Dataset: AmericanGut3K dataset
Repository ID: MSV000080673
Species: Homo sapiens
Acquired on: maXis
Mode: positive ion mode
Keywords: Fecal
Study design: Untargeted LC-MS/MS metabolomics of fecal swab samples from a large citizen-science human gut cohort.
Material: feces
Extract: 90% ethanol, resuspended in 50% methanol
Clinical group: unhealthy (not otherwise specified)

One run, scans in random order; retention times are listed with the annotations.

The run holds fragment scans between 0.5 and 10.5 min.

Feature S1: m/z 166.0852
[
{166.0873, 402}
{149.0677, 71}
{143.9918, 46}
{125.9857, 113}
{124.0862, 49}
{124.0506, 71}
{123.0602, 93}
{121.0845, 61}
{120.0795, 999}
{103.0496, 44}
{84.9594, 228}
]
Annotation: [M+H]+ of C9H11NO2: Phenylalanine, NC(Cc1ccccc1)C(=O)O. Class: Carboxylic acids and derivatives. Confidence 0.96. Retention 0.6 min.
Candidates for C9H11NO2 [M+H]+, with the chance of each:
  0.96 Phenylalanine, NC(Cc1ccccc1)C(=O)O
  0.04 other

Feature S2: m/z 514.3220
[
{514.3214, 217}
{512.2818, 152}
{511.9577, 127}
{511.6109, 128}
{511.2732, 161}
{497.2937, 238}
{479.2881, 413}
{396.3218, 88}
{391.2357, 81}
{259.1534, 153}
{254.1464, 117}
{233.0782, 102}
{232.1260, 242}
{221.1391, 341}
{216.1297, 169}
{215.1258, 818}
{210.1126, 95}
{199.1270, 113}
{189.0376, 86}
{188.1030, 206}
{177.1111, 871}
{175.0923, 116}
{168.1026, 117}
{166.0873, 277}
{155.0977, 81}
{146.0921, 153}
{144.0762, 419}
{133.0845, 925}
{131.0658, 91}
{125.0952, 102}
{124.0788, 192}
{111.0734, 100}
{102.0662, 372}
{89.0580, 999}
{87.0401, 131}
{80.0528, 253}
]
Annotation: Ion formula C23H48NO11+; adduct and structure open. Confidence 0.95. Retention 3.8 min.

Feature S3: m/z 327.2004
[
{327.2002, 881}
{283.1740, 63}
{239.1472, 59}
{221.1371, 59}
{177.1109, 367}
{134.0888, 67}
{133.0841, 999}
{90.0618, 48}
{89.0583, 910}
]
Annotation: Fragment formulas: 133.0841 C6H13O3+, 89.0583 C4H9O2+. Ion formula C14H31O8+; adduct and structure open. Class: Organooxygen compounds. Confidence 1.00. Retention 2.4 min.

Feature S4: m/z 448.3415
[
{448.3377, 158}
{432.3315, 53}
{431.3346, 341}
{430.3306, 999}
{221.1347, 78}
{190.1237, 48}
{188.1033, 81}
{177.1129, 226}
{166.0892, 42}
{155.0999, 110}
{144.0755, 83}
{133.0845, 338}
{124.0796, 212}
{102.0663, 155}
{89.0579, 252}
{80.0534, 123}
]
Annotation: Ion formula C27H46NO4+; adduct and structure open. Class: Steroids and steroid derivatives. Confidence 0.91. Retention 3.7 min.

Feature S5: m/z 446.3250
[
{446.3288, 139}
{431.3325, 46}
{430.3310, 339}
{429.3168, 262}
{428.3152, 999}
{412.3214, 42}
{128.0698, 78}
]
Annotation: Fragments: 428.3152 C27H42NO3+, 128.0698 C6H10NO2+. Ion formula C27H44NO4+; adduct and structure open. Class: Steroids and steroid derivatives. Confidence 1.00. Retention 4.0 min.

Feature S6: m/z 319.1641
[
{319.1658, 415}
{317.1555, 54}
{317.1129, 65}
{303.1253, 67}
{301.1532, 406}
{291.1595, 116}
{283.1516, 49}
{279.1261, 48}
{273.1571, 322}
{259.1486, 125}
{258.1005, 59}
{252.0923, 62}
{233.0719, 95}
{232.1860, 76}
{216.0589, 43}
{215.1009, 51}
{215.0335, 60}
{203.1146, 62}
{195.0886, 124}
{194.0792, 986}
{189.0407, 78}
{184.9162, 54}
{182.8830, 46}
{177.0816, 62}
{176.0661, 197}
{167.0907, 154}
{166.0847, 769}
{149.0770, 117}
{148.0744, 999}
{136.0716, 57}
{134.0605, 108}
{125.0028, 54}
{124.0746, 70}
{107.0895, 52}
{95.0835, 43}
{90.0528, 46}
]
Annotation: Fragments: 194.0792 C10H12NO3+, 148.0744 C9H10NO+. Likely formula C17H22N2O4 ([M+H]+, ion C17H23N2O4+). Confidence 0.91. Retention 3.4 min.

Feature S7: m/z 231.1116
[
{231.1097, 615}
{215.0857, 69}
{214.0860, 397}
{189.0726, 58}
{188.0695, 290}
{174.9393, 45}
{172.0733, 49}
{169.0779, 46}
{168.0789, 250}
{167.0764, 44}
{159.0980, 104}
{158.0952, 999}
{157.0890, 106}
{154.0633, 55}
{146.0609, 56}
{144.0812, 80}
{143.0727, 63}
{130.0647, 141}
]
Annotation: Fragments: 214.0860 C13H12NO2+, 188.0695 C11H10NO2+, 158.0952 C11H12N+. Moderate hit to Tetrahydroharman-3-carboxylic acid, CC1NC(C(=O)O)Cc2c1[nH]c1ccccc21; C13H14N2O2 as [M+H]+. The formula is firmer than the structure. Belongs to Alkaloids and derivatives / Harmala alkaloids. Retention 2.2 min.

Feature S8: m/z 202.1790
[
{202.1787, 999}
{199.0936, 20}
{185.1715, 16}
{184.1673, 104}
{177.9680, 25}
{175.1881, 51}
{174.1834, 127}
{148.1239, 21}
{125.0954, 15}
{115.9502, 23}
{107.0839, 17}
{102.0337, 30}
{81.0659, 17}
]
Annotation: Likely formula C11H23NO2 ([M+H]+, ion C11H24NO2+). Confidence 0.92. Retention 4.3 min.

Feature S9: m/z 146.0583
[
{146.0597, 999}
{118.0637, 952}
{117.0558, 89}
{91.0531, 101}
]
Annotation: Ion formula C9H8NO+; adduct and structure open. Confidence 1.00. Retention 2.9 min.

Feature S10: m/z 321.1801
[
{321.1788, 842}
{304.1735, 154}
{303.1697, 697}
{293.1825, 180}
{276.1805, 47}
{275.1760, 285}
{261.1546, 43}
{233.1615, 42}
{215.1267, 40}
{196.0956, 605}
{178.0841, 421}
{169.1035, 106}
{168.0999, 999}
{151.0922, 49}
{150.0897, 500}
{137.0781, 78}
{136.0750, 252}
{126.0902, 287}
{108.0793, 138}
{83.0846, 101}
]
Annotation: Peaks explained: 303.1697 C17H23N2O3+, 196.0956 C10H14NO3+, 168.0999 C9H14NO2+. Likely formula C17H24N2O4 ([M+H]+, ion C17H25N2O4+). Confidence 0.90. Retention 3.5 min.

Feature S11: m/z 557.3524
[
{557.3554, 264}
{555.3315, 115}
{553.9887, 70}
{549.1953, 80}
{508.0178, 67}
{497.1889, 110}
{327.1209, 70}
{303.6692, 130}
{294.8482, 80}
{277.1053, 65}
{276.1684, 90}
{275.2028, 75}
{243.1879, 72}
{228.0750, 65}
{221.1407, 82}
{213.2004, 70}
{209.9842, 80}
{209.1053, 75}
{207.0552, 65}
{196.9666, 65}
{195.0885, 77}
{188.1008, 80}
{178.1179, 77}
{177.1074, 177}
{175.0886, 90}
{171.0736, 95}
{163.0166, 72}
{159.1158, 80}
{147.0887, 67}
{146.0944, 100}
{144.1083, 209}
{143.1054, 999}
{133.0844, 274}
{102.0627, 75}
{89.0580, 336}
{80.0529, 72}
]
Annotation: Ion formula C26H53O12+; adduct and structure open. Confidence 0.94. Retention 4.3 min.

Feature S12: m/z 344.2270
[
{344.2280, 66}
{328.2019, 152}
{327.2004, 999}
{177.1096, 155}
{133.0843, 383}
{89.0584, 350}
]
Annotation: [M+NH4]+ of C14H30O8: heptaethylene glycol, OCCOCCOCCOCCOCCOCCOCCO. Class: Organooxygen compounds. Confidence 0.97. Retention 2.4 min.
Candidates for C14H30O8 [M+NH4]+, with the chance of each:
  0.97 heptaethylene glycol, OCCOCCOCCOCCOCCOCCOCCO
  0.03 other

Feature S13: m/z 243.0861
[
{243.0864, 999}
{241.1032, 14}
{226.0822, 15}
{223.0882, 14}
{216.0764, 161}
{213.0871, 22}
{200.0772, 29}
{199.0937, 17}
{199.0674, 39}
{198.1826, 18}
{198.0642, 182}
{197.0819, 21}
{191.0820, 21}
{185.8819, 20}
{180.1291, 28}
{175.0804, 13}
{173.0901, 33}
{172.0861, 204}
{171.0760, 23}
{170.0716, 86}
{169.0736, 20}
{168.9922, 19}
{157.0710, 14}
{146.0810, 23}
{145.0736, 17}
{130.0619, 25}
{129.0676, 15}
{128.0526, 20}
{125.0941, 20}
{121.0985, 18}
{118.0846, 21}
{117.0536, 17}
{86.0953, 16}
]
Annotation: Tentative: lumichrome (C12H10N4O2, [M+H]+), Cc1cc2nc3[nH]c(=O)[nH]c(=O)c3nc2cc1C, or a close isomer. Belongs to Organoheterocyclic compounds / Pteridines and derivatives. Retention 3.1 min.
